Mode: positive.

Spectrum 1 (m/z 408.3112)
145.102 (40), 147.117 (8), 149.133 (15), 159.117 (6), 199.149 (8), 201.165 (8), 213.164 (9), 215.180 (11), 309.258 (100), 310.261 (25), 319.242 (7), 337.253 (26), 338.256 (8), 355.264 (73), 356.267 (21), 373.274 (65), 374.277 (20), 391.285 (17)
Level 3: C24H38O4 | [M+NH4]+ | 12-Ketolithocholic acid or isomer | CC(CCC(=O)O)C1CCC2C3CCC4CC(O)CCC4(C)C3CC(=O)C12C. It comes off at 4.7 min.
Assigned peaks: 391.285 = C24H39O4+ (NH3 lost); 373.274 = C24H37O3+ (H2O + NH3 lost); 355.264 = C24H35O2+ (2 H2O + NH3 lost); 337.253 = C24H33O+ (H9NO3 lost); 309.258 = C23H33+ (CH9NO4 lost); 215.180 = C16H23+ (C8H19NO4 lost); 213.164 = C16H21+ (C8H21NO4 lost); 201.165 = C15H21+; 199.149 = C15H19+; 159.117 = C12H15+; 149.133 = C11H17+; 147.117 = C11H15+; 145.102 = C11H13+

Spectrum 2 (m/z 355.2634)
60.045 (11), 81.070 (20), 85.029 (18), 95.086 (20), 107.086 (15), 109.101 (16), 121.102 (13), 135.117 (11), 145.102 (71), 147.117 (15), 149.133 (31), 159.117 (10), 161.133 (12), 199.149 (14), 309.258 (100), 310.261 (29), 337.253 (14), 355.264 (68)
Composition C24H35O2+; not identified further. May be an in-source fragment. (p = 1.00). It comes off at 4.7 min.
Assigned peaks: 355.264 = precursor; 337.253 = C24H33O+ (H2O lost); 309.258 = C23H33+ (CH2O2 lost); 199.149 = C15H19+ (C9H16O2 lost); 161.133 = C12H17+ (C12H18O2 lost); 159.117 = C12H15+ (C12H20O2 lost); 149.133 = C11H17+; 147.117 = C11H15+; 145.102 = C11H13+; 135.117 = C10H15+; 121.102 = C9H13+; 109.101 = C8H13+; 107.086 = C8H11+; 95.086 = C7H11+; 85.029 = C4H5O2+; 81.070 = C6H9+

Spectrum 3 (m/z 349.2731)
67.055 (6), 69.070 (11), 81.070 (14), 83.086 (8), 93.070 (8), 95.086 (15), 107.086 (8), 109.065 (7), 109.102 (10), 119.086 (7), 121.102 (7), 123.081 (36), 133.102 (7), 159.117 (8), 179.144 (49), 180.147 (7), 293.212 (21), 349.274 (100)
Level 4: C22H36O3 | [M+H]+. It comes off at 4.7 min.
Assigned peaks: 349.274 = precursor; 293.212 = C18H29O3+ (C4H8 lost); 179.144 = C12H19O+ (C10H18O2 lost); 159.117 = C12H15+ (C10H22O3 lost); 133.102 = C10H13+; 123.081 = C8H11O+; 121.102 = C9H13+; 119.086 = C9H11+; 109.102 = C8H13+; 109.065 = C7H9O+; 107.086 = C8H11+; 95.086 = C7H11+; 93.070 = C7H9+; 83.086 = C6H11+; 81.070 = C6H9+; 69.070 = C5H9+; 67.055 = C5H7+

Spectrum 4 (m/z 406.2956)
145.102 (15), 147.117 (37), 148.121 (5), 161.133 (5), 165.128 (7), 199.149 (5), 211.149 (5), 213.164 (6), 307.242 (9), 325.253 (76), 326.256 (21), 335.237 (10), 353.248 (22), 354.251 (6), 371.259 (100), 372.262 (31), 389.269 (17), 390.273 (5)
Composition C24H40NO4+; not identified further. (p = 1.00). It comes off at 4.8 min.
Assigned peaks: 389.269 = C24H37O4+ (NH3 lost); 371.259 = C24H35O3+ (H2O + NH3 lost); 353.248 = C24H33O2+ (2 H2O + NH3 lost); 335.237 = C24H31O+ (H9NO3 lost); 325.253 = C23H33O+ (CH7NO3 lost); 307.242 = C23H31+ (CH9NO4 lost); 213.164 = C16H21+ (C8H19NO4 lost); 211.149 = C16H19+ (C8H21NO4 lost); 199.149 = C15H19+; 165.128 = C11H17O+; 161.133 = C12H17+; 147.117 = C11H15+; 145.102 = C11H13+

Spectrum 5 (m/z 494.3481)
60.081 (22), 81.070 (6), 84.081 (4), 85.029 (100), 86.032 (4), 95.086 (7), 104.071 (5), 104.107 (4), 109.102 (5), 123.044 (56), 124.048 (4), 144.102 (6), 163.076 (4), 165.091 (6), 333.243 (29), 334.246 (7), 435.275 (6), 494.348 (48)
Lipid: CAR 21:4;O2 (C28H47NO6, [M+H]+). The places of the oxygens and of any double bond are not determined. It comes off at 4.7 min.
Assigned peaks: 494.348 = precursor; 435.275 = C25H39O6+ (C3H9N lost); 333.243 = C21H33O3+ (C7H15NO3 lost); 165.091 = C10H13O2+; 144.102 = C7H14NO2+; 123.044 = C7H7O2+; 109.102 = C8H13+; 104.071 = C4H10NO2+; 95.086 = C7H11+; 85.029 = C4H5O2+; 81.070 = C6H9+; 60.081 = C3H10N+

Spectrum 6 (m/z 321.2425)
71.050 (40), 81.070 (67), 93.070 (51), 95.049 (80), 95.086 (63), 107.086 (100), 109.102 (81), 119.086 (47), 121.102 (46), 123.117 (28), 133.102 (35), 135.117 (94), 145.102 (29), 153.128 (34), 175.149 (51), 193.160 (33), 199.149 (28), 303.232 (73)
Likely formula C20H32O3 ([M+H]+, ion C20H33O3+). (p = 0.77). It comes off at 4.7 min.
Assigned peaks: 303.232 = C20H31O2+ (H2O lost); 193.160 = C13H21O+ (C7H12O2 lost); 175.149 = C13H19+ (C7H14O3 lost); 153.128 = C10H17O+ (C10H16O2 lost); 145.102 = C11H13+ (C9H20O3 lost); 135.117 = C10H15+ (C10H18O3 lost); 133.102 = C10H13+ (C10H20O3 lost); 123.117 = C9H15+ (C11H18O3 lost); 121.102 = C9H13+; 119.086 = C9H11+; 109.102 = C8H13+; 107.086 = C8H11+; 95.086 = C7H11+; 95.049 = C6H7O+; 93.070 = C7H9+; 81.070 = C6H9+; 71.050 = C4H7O+

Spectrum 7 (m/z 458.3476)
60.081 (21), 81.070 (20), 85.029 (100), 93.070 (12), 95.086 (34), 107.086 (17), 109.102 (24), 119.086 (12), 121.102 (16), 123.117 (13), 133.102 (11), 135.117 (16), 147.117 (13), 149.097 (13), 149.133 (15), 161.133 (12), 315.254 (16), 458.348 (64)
acylcarnitine; CAR 18:1;O2; C25H47NO6; [M+H]+. It comes off at 4.8 min.
Assigned peaks: 458.348 = precursor; 315.254 = C18H35O4+ (C7H13NO2 lost); 161.133 = C12H17+; 149.133 = C11H17+; 149.097 = C10H13O+; 147.117 = C11H15+; 135.117 = C10H15+; 133.102 = C10H13+; 123.117 = C9H15+; 121.102 = C9H13+; 119.086 = C9H11+; 109.102 = C8H13+; 107.086 = C8H11+; 95.086 = C7H11+; 93.070 = C7H9+; 85.029 = C4H5O2+; 81.070 = C6H9+; 60.081 = C3H10N+

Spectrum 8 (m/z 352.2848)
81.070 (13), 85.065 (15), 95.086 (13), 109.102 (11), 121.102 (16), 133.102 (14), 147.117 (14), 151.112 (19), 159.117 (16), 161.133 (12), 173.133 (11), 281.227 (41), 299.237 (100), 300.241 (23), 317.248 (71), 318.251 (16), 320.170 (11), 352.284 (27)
Likely formula C21H34O3 ([M+NH4]+, ion C21H38NO3+). Likely class: Steroids and steroid derivatives. (p = 0.92). It comes off at 4.6 min.
Assigned peaks: 352.284 = precursor; 317.248 = C21H33O2+ (H2O + NH3 lost); 299.237 = C21H31O+ (2 H2O + NH3 lost); 281.227 = C21H29+ (H9NO3 lost); 173.133 = C13H17+ (C8H21NO3 lost); 161.133 = C12H17+ (C9H21NO3 lost); 159.117 = C12H15+ (C9H23NO3 lost); 151.112 = C10H15O+; 147.117 = C11H15+; 133.102 = C10H13+; 121.102 = C9H13+; 109.102 = C8H13+; 95.086 = C7H11+; 85.065 = C5H9O+; 81.070 = C6H9+
Structure candidates for C21H34O3 [M+NH4]+, most likely first: 5alpha-pregnan-3alpha,11beta-diol-20-one, CC(=O)C1CCC2C3CCC4CC(O)CCC4(C)C3C(O)CC12C: 0.14; CC(=O)C1CCC2C3CC(O)C4CC(O)CCC4(C)C3CCC12C: 0.10; 3alpha,12alpha-Dihydroxy-5beta-pregnan-20-one, CC(=O)C1CCC2C3CCC4CC(O)CCC4(C)C3CC(O)C12C: 0.04; CC(=O)C1(O)CCC2C3CCC4CC(O)CCC4(C)C3CCC21C: 0.04; something else: 0.68

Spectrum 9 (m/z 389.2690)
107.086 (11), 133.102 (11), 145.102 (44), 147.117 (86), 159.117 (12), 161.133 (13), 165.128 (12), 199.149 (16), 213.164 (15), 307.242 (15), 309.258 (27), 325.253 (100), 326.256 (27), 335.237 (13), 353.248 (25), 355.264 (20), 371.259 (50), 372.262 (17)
Composition C24H37O4+; not identified further. Likely class: Steroids and steroid derivatives. (p = 1.00) Possibly an in-source product of scan 4. It comes off at 4.8 min.
Assigned peaks: 371.259 = C24H35O3+ (H2O lost); 353.248 = C24H33O2+ (2 H2O lost); 335.237 = C24H31O+ (3 H2O lost); 325.253 = C23H33O+ (CH2O2 + H2O lost); 309.258 = C23H33+ (CH4O4 lost); 307.242 = C23H31+ (CH6O4 lost); 213.164 = C16H21+ (C8H16O4 lost); 199.149 = C15H19+ (C9H18O4 lost); 165.128 = C11H17O+; 161.133 = C12H17+; 159.117 = C12H15+; 147.117 = C11H15+; 145.102 = C11H13+; 133.102 = C10H13+; 107.086 = C8H11+

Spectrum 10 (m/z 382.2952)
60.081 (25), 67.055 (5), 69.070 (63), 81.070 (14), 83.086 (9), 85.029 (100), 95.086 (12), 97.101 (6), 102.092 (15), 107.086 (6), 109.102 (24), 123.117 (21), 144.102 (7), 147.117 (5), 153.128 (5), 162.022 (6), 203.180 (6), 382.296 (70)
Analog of CAR 18:2; mass difference -42.0470, -C3H6. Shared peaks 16, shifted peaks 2. Formula C22H39NO4, [M+H]+. The formula is firmer than the structure. It comes off at 4.7 min.
Assigned peaks: 382.296 = precursor; 203.180 = C15H23+ (C7H17NO4 lost); 147.117 = C11H15+; 144.102 = C7H14NO2+; 123.117 = C9H15+; 109.102 = C8H13+; 97.101 = C7H13+; 95.086 = C7H11+; 85.029 = C4H5O2+; 83.086 = C6H11+; 81.070 = C6H9+; 69.070 = C5H9+; 67.055 = C5H7+; 60.081 = C3H10N+

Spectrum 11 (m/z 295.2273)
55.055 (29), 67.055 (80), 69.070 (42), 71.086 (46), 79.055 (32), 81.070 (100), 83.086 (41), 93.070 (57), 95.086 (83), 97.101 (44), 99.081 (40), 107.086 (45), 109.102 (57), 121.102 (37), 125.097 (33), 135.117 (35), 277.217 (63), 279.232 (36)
Composition C18H31O3+; not identified further. (p = 1.00). It comes off at 4.8 min.
Assigned peaks: 277.217 = C18H29O2+ (H2O lost); 135.117 = C10H15+ (C8H16O3 lost); 125.097 = C8H13O+ (C10H18O2 lost); 121.102 = C9H13+ (C9H18O3 lost); 109.102 = C8H13+ (C10H18O3 lost); 107.086 = C8H11+ (C10H20O3 lost); 99.081 = C6H11O+ (C12H20O2 lost); 97.101 = C7H13+ (C11H18O3 lost); 95.086 = C7H11+; 93.070 = C7H9+; 83.086 = C6H11+; 81.070 = C6H9+; 79.055 = C6H7+; 71.086 = C5H11+; 69.070 = C5H9+; 67.055 = C5H7+; 55.055 = C4H7+

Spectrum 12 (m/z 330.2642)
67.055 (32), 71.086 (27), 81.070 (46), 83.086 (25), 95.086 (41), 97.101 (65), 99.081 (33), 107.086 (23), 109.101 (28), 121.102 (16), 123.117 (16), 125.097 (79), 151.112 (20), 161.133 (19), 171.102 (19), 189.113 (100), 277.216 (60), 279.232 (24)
Composition C18H36NO4+; not identified further. Likely class: Fatty Acyls. (p = 1.00). It comes off at 4.7 min.
Assigned peaks: 277.216 = C18H29O2+ (2 H2O + NH3 lost); 189.113 = C9H17O4+ (C9H19N lost); 171.102 = C9H15O3+ (C9H21NO lost); 161.133 = C12H17+ (C6H19NO4 lost); 151.112 = C10H15O+ (C8H21NO3 lost); 125.097 = C8H13O+; 123.117 = C9H15+; 121.102 = C9H13+; 109.101 = C8H13+; 107.086 = C8H11+; 99.081 = C6H11O+; 97.101 = C7H13+; 95.086 = C7H11+; 83.086 = C6H11+; 81.070 = C6H9+; 71.086 = C5H11+; 67.055 = C5H7+

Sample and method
Organism: Mus musculus
Acquired on: Q-Exactive
This injection: material: feces
Data set: assorted dataset
MassIVE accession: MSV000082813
